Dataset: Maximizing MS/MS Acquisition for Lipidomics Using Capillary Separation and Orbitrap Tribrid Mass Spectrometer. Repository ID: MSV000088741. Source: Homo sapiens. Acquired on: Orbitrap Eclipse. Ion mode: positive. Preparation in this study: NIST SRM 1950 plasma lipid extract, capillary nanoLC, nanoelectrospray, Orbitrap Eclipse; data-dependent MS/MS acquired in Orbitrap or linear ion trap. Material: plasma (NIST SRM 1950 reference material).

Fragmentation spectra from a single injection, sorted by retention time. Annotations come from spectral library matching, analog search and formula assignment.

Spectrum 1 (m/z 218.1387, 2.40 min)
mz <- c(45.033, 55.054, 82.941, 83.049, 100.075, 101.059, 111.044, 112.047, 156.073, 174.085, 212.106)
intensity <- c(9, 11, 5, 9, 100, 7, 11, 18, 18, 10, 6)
Ion formula C10H20NO4+; adduct and structure open.
Annotated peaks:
45.033 = C2H5O+
55.054 = C4H7+
83.049 = C5H7O+
100.075 = C5H10NO+
101.059 = C5H9O2+
111.044 = C6H7O2+

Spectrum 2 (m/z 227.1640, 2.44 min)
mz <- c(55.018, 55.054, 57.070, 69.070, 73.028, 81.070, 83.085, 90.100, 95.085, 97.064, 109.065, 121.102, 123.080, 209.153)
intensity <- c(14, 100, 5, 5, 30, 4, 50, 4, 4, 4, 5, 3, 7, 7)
Ion formula C13H23O3+; adduct and structure open.
Annotated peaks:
55.018 = C3H3O+
55.054 = C4H7+
57.070 = C4H9+
69.070 = C5H9+
73.028 = C3H5O2+
81.070 = C6H9+
83.085 = C6H11+
95.085 = C7H11+
109.065 = C7H9O+
123.080 = C8H11O+
209.153 = C13H21O2+

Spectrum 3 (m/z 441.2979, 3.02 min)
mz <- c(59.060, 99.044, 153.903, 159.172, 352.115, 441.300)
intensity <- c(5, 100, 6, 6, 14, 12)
Maxacalcitol, C=C1C(=CC=C2CCCC3(C)C2CCC3C(C)OCCC(C)(C)O)CC(O)CC1O; C26H42O4, [M+Na]+. No standard was run.
Annotated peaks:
99.044 = C5H7O2+
441.300 = C26H42NaO4+ (precursor)
Candidates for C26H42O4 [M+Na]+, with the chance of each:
Maxacalcitol, C=C1C(=CC=C2CCCC3(C)C2CCC3C(C)OCCC(C)(C)O)CC(O)CC1O (93%)
none of these (7%)

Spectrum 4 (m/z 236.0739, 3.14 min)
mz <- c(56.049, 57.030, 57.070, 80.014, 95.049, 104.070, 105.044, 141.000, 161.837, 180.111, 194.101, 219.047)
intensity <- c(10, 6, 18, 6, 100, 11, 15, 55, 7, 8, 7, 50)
Diphenylsulfone, O=S(=O)(c1ccccc1)c1ccccc1 or a close isomer (C12H10O2S, [M+NH4]+). Class: Benzene and substituted derivatives.
Annotated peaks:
57.070 = C4H9+
95.049 = C6H7O+
141.000 = C6H5O2S+
219.047 = C12H11O2S+
Candidates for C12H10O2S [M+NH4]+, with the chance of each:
Diphenylsulfone, O=S(=O)(c1ccccc1)c1ccccc1 (47%)
none of these (53%)

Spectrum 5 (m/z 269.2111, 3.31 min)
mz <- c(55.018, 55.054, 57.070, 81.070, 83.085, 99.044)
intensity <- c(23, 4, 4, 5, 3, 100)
Ion formula C16H29O3+; adduct and structure open.
Annotated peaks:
55.018 = C3H3O+
55.054 = C4H7+
81.070 = C6H9+
99.044 = C5H7O2+

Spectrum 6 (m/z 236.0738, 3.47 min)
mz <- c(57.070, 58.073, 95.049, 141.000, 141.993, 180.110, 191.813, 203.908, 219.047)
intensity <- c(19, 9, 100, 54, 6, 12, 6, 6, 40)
Ion formula C12H14NO2S+; adduct and structure open. Class: Benzene and substituted derivatives.
Annotated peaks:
57.070 = C4H9+
95.049 = C6H7O+
141.000 = C6H5O2S+
219.047 = C12H11O2S+

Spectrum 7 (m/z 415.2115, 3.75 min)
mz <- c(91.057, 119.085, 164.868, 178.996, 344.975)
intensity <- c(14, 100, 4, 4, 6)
Ion formula C24H31O6+; adduct and structure open.
Annotated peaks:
119.085 = C9H11+
Candidates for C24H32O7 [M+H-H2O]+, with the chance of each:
Schizandrin, COc1cc2c(c(OC)c1OC)-c1c(cc(OC)c(OC)c1OC)CC(C)(O)C(C)C2 (30%)
none of these (70%)

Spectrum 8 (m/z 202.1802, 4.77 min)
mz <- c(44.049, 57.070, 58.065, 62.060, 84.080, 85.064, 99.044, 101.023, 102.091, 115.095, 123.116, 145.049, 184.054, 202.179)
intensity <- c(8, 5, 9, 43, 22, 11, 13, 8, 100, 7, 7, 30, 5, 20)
Formula C11H23NO2, ion [M+H]+. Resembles 4-Hydroxy-1-(2-hydroxyethyl)-2,2,6,6-tetramethylpiperidine (CC1(C)CC(O)CC(C)(C)N1CCO) but not peak for peak; possibly an isomer.
Annotated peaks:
44.049 = C2H6N+
57.070 = C4H9+
58.065 = C3H8N+
62.060 = C2H8NO+
84.080 = C5H10N+
85.064 = C5H9O+
102.091 = C5H12NO+
123.116 = C9H15+
202.179 = C11H24NO2+ (precursor)

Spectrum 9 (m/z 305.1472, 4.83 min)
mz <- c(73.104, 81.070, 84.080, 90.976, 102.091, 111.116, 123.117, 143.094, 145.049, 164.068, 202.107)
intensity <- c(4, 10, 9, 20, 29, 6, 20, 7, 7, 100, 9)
Ion formula C14H22N2NaO4+; adduct and structure open.
Annotated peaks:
81.070 = C6H9+
84.080 = C5H10N+
102.091 = C5H12NO+
111.116 = C8H15+
123.117 = C9H15+
145.049 = C6H9O4+
164.068 = C7H11NNaO2+
202.107 = C9H16NO4+

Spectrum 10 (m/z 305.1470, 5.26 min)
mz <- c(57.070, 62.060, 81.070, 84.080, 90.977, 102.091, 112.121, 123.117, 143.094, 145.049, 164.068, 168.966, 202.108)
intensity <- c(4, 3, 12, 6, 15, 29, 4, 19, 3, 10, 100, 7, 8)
Ion formula C14H22N2NaO4+; adduct and structure open.
Annotated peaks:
81.070 = C6H9+
84.080 = C5H10N+
102.091 = C5H12NO+
123.117 = C9H15+
145.049 = C6H9O4+
164.068 = C7H11NNaO2+
202.108 = C9H16NO4+

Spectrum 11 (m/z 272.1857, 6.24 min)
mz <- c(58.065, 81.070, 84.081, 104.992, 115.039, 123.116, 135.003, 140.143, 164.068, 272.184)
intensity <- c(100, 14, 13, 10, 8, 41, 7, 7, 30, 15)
C14H26NO4+; most likely C14H25NO4 as [M+H]+. No structure assigned. Class: Fatty Acyls.
Annotated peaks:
58.065 = C3H8N+
81.070 = C6H9+
84.081 = C5H10N+
115.039 = C5H7O3+
123.116 = C9H15+
140.143 = C9H18N+
272.184 = C14H26NO4+ (precursor)
Candidates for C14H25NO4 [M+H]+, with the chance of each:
COC(=O)CCC(=O)OC1CC(C)(C)NC(C)(C)C1 (25%)
CC1(C)CC(OC(=O)CCCC(=O)O)CC(C)(C)N1 (23%)
CC(CC(=O)OC1CC(C)(C)NC(C)(C)C1)C(=O)O (4%)
none of these (48%)

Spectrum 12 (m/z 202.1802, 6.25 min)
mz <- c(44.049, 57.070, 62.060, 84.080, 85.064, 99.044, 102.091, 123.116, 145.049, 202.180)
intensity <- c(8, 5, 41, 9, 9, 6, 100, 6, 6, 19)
[M+H]+, C11H23NO2, CC1(C)CC(O)CC(C)(C)N1CCO, 4-Hydroxy-1-(2-hydroxyethyl)-2,2,6,6-tetramethylpiperidine [level 2].
Annotated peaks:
44.049 = C2H6N+
57.070 = C4H9+
62.060 = C2H8NO+
84.080 = C5H10N+ tetrahydropyridinium (piperidine type)
85.064 = C5H9O+
102.091 = C5H12NO+
123.116 = C9H15+
202.180 = C11H24NO2+ (precursor)

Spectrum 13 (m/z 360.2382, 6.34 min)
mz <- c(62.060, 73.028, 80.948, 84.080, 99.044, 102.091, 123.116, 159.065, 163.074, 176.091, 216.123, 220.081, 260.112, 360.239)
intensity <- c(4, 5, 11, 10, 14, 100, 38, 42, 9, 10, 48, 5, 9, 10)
Ion formula probably C18H34NO6+.
Annotated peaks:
62.060 = C2H8NO+
73.028 = C3H5O2+
84.080 = C5H10N+
99.044 = C5H7O2+
102.091 = C5H12NO+
123.116 = C9H15+
159.065 = C7H11O4+
163.074 = C10H11O2+
176.091 = C7H14NO4+
216.123 = C10H18NO4+
220.081 = C8H14NO6+
260.112 = C11H18NO6+
360.239 = C18H34NO6+ (precursor)

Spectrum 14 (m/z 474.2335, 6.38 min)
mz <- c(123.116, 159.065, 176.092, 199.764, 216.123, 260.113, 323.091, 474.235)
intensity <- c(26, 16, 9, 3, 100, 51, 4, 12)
Ion formula probably C22H36NO10+.
Annotated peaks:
123.116 = C9H15+
159.065 = C7H11O4+
176.092 = C7H14NO4+
216.123 = C10H18NO4+
260.113 = C11H18NO6+
474.235 = C22H36NO10+ (precursor)

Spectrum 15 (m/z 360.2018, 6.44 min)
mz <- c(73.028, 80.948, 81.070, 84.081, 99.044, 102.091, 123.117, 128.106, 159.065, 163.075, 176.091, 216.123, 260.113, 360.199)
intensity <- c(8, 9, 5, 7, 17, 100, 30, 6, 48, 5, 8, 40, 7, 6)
Ion formula C17H30NO7+; adduct and structure open.
Annotated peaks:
73.028 = C3H5O2+
81.070 = C6H9+
84.081 = C5H10N+
99.044 = C5H7O2+
102.091 = C5H12NO+
123.117 = C9H15+
128.106 = C7H14NO+
159.065 = C7H11O4+
163.075 = C10H11O2+
176.091 = C7H14NO4+
216.123 = C10H18NO4+
260.113 = C11H18NO6+
360.199 = C17H30NO7+ (precursor)

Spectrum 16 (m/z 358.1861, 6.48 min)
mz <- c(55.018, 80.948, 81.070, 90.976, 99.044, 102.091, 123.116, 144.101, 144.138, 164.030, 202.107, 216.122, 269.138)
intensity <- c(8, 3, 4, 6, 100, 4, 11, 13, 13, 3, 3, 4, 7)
Ion formula C17H28NO7+; adduct and structure open. Class: Carboxylic acids and derivatives.
Annotated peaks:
55.018 = C3H3O+
81.070 = C6H9+
99.044 = C5H7O2+
123.116 = C9H15+
216.122 = C10H18NO4+
269.138 = C14H21O5+

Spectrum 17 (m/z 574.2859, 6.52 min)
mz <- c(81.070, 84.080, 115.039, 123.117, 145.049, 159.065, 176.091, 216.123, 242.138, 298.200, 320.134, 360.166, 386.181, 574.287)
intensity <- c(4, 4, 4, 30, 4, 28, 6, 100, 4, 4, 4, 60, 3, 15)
Ion formula probably C27H44NO12+.
Annotated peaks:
81.070 = C6H9+
115.039 = C5H7O3+
123.117 = C9H15+
159.065 = C7H11O4+
176.091 = C7H14NO4+
216.123 = C10H18NO4+
242.138 = C12H20NO4+
298.200 = C16H28NO4+
320.134 = C13H22NO8+
360.166 = C16H26NO8+
574.287 = C27H44NO12+ (precursor)

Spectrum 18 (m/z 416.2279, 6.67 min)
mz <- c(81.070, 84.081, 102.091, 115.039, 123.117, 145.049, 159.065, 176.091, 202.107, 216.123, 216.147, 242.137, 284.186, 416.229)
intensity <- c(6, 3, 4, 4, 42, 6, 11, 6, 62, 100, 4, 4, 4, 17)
C20H34NO8+; most likely C20H33NO8 as [M+H]+. No structure assigned.
Annotated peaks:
81.070 = C6H9+
123.117 = C9H15+
145.049 = C6H9O4+
159.065 = C7H11O4+
176.091 = C7H14NO4+
202.107 = C9H16NO4+
216.123 = C10H18NO4+
284.186 = C15H26NO4+
416.229 = C20H34NO8+ (precursor)

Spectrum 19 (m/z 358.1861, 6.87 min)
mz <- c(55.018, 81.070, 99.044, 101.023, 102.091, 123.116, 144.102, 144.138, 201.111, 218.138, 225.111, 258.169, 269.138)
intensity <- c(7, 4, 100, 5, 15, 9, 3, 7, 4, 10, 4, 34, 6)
Ion formula C17H28NO7+; adduct and structure open. Class: Carboxylic acids and derivatives.
Annotated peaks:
55.018 = C3H3O+
81.070 = C6H9+
99.044 = C5H7O2+
101.023 = C4H5O3+
123.116 = C9H15+
201.111 = C10H17O4+
218.138 = C10H20NO4+
258.169 = C13H24NO4+
269.138 = C14H21O5+

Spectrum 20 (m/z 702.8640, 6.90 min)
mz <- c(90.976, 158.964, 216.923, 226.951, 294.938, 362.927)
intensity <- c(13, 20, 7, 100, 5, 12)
No annotation.

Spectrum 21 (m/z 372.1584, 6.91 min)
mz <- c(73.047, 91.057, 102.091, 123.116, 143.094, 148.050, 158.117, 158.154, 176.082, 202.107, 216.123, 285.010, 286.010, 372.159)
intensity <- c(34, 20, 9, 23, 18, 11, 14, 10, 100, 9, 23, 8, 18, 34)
Trazodone, O=c1n(CCCN2CCN(c3cccc(Cl)c3)CC2)nc2ccccn12; C19H22ClN5O, [M+H]+. No standard was run.
Annotated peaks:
102.091 = C5H12NO+
123.116 = C9H15+
148.050 = C7H6N3O+ (*Cn1nc2ccccn2c1=O)
176.082 = C9H10N3O+ (*CCCn1nc2ccccn2c1=O)
202.107 = C10H12N5+
216.123 = C11H14N5+
372.159 = C19H23ClN5O+ (precursor)
Candidates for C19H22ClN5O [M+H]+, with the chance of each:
Trazodone, O=c1n(CCCN2CCN(c3cccc(Cl)c3)CC2)nc2ccccn12 (93%)
none of these (7%)

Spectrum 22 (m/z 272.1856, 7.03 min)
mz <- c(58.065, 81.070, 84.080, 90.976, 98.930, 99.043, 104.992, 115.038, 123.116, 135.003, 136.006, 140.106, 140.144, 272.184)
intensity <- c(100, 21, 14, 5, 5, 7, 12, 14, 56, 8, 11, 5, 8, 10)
C14H26NO4+; most likely C14H25NO4 as [M+H]+. No structure assigned. Class: Fatty Acyls.
Annotated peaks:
58.065 = C3H8N+
81.070 = C6H9+
84.080 = C5H10N+
99.043 = C5H7O2+
115.038 = C5H7O3+
123.116 = C9H15+
140.106 = C8H14NO+
272.184 = C14H26NO4+ (precursor)
Candidates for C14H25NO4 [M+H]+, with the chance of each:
COC(=O)CCC(=O)OC1CC(C)(C)NC(C)(C)C1 (25%)
CC1(C)CC(OC(=O)CCCC(=O)O)CC(C)(C)N1 (23%)
CC(CC(=O)OC1CC(C)(C)NC(C)(C)C1)C(=O)O (4%)
none of these (48%)

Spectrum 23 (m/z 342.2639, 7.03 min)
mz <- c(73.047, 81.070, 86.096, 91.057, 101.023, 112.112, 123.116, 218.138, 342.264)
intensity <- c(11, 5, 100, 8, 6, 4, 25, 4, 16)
Ion formula C19H36NO4+; adduct and structure open.
Annotated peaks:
81.070 = C6H9+
86.096 = C5H12N+
101.023 = C4H5O3+
112.112 = C7H14N+
123.116 = C9H15+
218.138 = C10H20NO4+
342.264 = C19H36NO4+ (precursor)

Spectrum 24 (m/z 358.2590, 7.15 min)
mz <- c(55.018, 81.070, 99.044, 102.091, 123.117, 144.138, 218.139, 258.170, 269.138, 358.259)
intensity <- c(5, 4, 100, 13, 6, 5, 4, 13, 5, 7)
Ion formula probably C19H36NO5+.
Annotated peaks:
55.018 = C3H3O+
99.044 = C5H7O2+
102.091 = C5H12NO+
123.117 = C9H15+
144.138 = C8H18NO+
258.170 = C13H24NO4+
358.259 = C19H36NO5+ (precursor)

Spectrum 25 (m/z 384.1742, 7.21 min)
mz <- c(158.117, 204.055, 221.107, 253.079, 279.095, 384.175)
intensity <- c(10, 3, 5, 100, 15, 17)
Quetiapine, C21H25N3O2S, [M+H]+, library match (level 2). SMILES OCCOCCN1CCN(C2=Nc3ccccc3Sc3ccccc32)CC1. Compound class: Benzothiazepines.
Annotated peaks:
158.117 = C8H16NO2+
221.107 = C15H13N2+
253.079 = C15H13N2S+
279.095 = C17H15N2S+
384.175 = C21H26N3O2S+ (precursor)

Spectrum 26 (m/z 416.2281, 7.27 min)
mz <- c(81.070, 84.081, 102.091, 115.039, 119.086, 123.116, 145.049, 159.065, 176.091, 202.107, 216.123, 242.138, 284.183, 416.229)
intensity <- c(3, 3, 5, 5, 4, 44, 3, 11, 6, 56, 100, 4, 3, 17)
C20H34NO8+; most likely C20H33NO8 as [M+H]+. No structure assigned.
Annotated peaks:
102.091 = C5H12NO+
115.039 = C5H7O3+
123.116 = C9H15+
159.065 = C7H11O4+
176.091 = C7H14NO4+
202.107 = C9H16NO4+
216.123 = C10H18NO4+
242.138 = C12H20NO4+
416.229 = C20H34NO8+ (precursor)

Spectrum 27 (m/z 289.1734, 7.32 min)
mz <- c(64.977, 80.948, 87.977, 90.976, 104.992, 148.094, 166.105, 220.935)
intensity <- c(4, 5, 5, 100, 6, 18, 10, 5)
No annotation.

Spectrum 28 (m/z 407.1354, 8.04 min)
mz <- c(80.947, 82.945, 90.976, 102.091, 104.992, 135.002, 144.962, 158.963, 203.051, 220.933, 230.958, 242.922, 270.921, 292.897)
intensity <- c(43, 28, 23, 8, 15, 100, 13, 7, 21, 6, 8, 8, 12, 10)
No annotation.

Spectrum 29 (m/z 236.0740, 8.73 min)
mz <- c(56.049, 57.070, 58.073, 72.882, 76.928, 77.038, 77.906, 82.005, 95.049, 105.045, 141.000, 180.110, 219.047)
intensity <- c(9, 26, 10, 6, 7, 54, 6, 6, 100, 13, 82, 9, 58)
Diphenylsulfone, O=S(=O)(c1ccccc1)c1ccccc1 or a close isomer (C12H10O2S, [M+NH4]+). Class: Benzene and substituted derivatives.
Annotated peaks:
57.070 = C4H9+
77.038 = C6H5+
95.049 = C6H7O+
141.000 = C6H5O2S+
219.047 = C12H11O2S+
Candidates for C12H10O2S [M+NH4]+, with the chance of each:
Diphenylsulfone, O=S(=O)(c1ccccc1)c1ccccc1 (47%)
none of these (53%)

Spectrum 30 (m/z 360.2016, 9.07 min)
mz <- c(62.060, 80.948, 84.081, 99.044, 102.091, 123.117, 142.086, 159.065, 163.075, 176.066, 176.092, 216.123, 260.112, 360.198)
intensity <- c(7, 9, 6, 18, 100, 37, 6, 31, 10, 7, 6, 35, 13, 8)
Ion formula C17H30NO7+; adduct and structure open.
Annotated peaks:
62.060 = C2H8NO+
84.081 = C5H10N+
99.044 = C5H7O2+
102.091 = C5H12NO+
123.117 = C9H15+
142.086 = C7H12NO2+
159.065 = C7H11O4+
163.075 = C10H11O2+
176.092 = C7H14NO4+
216.123 = C10H18NO4+
260.112 = C11H18NO6+
360.198 = C17H30NO7+ (precursor)

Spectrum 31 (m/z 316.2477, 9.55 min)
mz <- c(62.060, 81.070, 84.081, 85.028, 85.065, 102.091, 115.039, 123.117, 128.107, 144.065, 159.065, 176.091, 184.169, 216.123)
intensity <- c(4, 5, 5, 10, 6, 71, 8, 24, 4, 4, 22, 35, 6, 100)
Ion formula C17H34NO4+; adduct and structure open. Class: Fatty Acyls.
Annotated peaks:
81.070 = C6H9+
84.081 = C5H10N+
85.028 = C4H5O2+
85.065 = C5H9O+
102.091 = C5H12NO+
115.039 = C5H7O3+
123.117 = C9H15+
159.065 = C7H11O4+
176.091 = C7H14NO4+
184.169 = C11H22NO+
216.123 = C10H18NO4+

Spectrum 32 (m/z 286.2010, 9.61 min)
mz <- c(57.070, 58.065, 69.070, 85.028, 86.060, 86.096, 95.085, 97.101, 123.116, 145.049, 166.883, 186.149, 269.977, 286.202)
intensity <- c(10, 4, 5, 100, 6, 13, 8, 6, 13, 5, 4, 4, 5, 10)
Ion formula C15H28NO4+; adduct and structure open. Class: Fatty Acyls.
Annotated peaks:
57.070 = C4H9+
58.065 = C3H8N+
69.070 = C5H9+
85.028 = C4H5O2+
86.060 = C4H8NO+
86.096 = C5H12N+
95.085 = C7H11+
97.101 = C7H13+
123.116 = C9H15+
145.049 = C6H9O4+
186.149 = C10H20NO2+
286.202 = C15H28NO4+ (precursor)

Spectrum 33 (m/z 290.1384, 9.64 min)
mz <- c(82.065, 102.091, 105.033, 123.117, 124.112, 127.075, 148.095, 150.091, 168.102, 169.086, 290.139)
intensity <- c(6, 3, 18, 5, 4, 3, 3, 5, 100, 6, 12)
Level 3: C16H19NO4 | [M+H]+ | Benzoylecgonine or isomer | CN1C2CCC1C(C(=O)O)C(OC(=O)c1ccccc1)C2. Class: Benzenoids > Benzene and substituted derivatives.
Annotated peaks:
82.065 = C5H8N+
105.033 = C7H5O+
124.112 = C8H14N+
150.091 = C9H12NO+
168.102 = C9H14NO2+
290.139 = C16H20NO4+ (precursor)
